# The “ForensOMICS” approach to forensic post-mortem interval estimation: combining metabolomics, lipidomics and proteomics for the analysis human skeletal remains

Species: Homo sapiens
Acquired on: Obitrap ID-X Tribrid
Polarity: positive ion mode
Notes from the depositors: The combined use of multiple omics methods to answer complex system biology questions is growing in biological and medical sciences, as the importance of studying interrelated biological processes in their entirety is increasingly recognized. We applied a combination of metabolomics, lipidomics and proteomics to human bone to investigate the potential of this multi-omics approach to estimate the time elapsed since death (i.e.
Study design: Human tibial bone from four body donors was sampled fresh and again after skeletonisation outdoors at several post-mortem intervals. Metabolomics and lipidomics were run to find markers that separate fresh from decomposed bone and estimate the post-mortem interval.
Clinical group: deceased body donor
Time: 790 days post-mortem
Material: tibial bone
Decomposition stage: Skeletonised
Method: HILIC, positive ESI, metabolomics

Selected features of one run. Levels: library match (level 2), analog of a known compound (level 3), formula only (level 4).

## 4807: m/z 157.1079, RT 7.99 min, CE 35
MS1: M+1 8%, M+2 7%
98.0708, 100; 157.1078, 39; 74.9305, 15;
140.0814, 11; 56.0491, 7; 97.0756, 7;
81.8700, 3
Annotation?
The ion is C6H13N4O+.
Structure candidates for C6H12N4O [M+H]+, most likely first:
- 3-(4,5-dihydro-1H-imidazol-2-ylamino)propanamide, NC(=O)CCNC1=NCCN1: 0.15
- NC(=O)CC1CCN=C(N)N1 (in silico): 0.04
- NC(=O)CCN1CCN=C1N (in silico): 0.04
- none of these: 0.77

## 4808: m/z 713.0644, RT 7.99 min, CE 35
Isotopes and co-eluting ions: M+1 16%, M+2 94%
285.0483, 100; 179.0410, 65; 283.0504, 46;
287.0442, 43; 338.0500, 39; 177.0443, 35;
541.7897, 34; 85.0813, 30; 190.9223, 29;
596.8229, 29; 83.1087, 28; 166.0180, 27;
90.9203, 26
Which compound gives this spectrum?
No confident match or formula.

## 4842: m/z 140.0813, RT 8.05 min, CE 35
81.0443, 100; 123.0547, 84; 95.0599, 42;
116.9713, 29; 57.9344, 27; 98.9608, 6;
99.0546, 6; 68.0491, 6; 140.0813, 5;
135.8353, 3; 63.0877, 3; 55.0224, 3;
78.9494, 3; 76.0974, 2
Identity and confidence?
C6H10N3O+; most likely C6H9N3O as [M+H]+. No structure assigned.
Structure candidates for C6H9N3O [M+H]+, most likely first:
- 3-(1H-imidazol-5-yl)propanamide, NC(=O)CCc1cnc[nH]1: 0.10
- none of these: 0.90

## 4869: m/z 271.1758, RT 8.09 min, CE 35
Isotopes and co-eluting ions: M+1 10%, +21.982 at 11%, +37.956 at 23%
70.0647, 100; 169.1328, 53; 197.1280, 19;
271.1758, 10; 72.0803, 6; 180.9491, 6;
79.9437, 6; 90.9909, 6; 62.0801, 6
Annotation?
C12H23N4O3+; most likely C12H22N4O3 as [M+H]+. No structure assigned.
Structure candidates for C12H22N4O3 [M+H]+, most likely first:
- CC(C)C(NC(=O)C1CCCN1)C(=O)NCC(N)=O (in silico): 0.23
- CCCC(NC(=O)C1CCCN1)C(=O)NCC(N)=O: 0.05
- none of these: 0.72

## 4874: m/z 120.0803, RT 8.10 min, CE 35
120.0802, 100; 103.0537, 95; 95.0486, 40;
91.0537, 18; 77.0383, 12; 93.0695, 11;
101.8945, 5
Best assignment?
The ion is C8H10N+. Possibly formed in the source.

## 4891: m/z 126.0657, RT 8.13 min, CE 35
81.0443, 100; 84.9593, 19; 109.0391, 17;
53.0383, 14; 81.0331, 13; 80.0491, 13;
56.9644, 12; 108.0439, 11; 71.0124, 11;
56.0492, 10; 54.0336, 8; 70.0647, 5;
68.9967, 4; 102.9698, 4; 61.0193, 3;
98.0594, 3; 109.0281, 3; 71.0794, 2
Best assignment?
C5H8N3O+; most likely C5H7N3O as [M+H]+. No structure assigned.
Structure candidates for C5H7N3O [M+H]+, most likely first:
- 2-(1H-imidazol-5-yl)acetamide, NC(=O)Cc1cnc[nH]1: 0.34
- 1,2-dihydropyrazine-2-carboxamide, NC(=O)C1C=NC=CN1: 0.09
- none of these: 0.57

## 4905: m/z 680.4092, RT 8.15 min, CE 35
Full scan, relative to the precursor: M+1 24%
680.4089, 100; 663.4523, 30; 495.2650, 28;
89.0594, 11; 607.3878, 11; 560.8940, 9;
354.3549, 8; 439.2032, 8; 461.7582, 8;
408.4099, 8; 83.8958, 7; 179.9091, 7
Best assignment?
Not annotated.

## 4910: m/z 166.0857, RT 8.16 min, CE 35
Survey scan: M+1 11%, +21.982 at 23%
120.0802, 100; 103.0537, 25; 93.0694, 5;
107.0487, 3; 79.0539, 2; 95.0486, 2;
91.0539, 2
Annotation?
Level 2: Phenylalanine | C9H11NO2 | [M+H]+ | c1ccccc1CC(N)C(=O)O

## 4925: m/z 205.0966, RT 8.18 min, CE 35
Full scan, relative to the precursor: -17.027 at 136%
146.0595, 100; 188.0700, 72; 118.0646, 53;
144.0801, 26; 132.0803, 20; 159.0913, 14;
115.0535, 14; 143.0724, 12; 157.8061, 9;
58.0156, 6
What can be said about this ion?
Neutral formula C11H12N2O2 ([M+H]+); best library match Tryptophan, SMILES NC(Cc1c[nH]c2ccccc12)C(=O)O.

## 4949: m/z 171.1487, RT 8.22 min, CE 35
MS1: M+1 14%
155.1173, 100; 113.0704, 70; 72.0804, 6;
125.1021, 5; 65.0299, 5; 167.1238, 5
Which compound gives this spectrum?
The ion is C9H19N2O+.

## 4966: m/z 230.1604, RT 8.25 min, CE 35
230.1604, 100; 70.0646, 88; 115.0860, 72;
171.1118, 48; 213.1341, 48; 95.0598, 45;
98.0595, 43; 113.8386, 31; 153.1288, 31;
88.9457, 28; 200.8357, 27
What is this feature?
C9H20N5O2+; most likely C9H19N5O2 as [M+H]+. No structure assigned.
Structure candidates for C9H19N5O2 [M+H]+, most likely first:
- 2-amino-5-(diaminomethylideneamino)-N-propanoylpentanamide, CCC(=O)NC(=O)C(N)CCCN=C(N)N: 0.30
- CCC(=O)NC(CCCN=C(N)N)C(N)=O (in silico): 0.07
- CC(=O)CNC(=O)C(N)CCCN=C(N)N: 0.03
- none of these: 0.60

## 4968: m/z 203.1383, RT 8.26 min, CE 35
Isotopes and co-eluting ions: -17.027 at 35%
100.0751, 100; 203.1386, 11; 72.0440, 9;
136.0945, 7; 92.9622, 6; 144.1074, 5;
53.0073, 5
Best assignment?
The ion is C9H19N2O3+.
Structure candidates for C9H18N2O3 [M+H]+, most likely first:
- N-Acetylisoputreanine, CC(=O)NCCCNCCCC(=O)O: 0.11
- none of these: 0.89

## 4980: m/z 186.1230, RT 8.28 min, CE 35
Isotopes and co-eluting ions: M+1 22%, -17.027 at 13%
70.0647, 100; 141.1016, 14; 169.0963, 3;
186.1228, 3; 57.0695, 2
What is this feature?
The ion is C8H16N3O2+.

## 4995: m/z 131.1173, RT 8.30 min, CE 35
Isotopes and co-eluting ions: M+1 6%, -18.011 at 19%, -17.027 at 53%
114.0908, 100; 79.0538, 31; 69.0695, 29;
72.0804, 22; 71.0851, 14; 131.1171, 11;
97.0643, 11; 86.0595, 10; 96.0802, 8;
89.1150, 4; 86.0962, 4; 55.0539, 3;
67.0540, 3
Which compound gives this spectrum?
The ion is C6H15N2O+.

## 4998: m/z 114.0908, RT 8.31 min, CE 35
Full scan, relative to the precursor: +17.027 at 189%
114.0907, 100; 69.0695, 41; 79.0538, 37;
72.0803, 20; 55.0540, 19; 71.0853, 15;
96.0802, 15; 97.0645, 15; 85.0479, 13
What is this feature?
The ion is C6H12NO+.

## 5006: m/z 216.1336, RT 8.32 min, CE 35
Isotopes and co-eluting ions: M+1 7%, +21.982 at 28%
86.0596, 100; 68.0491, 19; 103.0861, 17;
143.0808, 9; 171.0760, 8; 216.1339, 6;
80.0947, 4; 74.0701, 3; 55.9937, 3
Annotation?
C9H18N3O3+; most likely C9H17N3O3 as [M+H]+. No structure assigned. Likely class: Carboxylic acids and derivatives.
Structure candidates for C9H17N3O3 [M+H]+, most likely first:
- CCNC(=O)CNC(=O)C1CC(O)CN1: 0.43
- CN(C)C(=O)CNC(=O)C1CC(O)CN1: 0.36
- none of these: 0.21

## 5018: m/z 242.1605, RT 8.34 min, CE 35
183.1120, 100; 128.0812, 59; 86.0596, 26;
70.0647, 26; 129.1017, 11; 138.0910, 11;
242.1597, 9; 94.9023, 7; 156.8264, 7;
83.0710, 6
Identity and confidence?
C10H20N5O2+; most likely C10H19N5O2 as [M+H]+. No structure assigned. Likely class: Carboxylic acids and derivatives.
Structure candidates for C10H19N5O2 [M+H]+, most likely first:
- NC(=O)C1CCCN1C(=O)CCCN=C(N)N (in silico): 0.15
- NC(N)=NCCCC(=O)NC(=O)C1CCCN1 (in silico): 0.04
- NC(N)=NCCCC(=O)NC1CCCNC1=O (in silico): 0.03
- none of these: 0.78

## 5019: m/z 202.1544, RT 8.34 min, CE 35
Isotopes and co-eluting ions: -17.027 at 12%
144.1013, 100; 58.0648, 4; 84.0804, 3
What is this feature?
The ion is C9H20N3O2+.
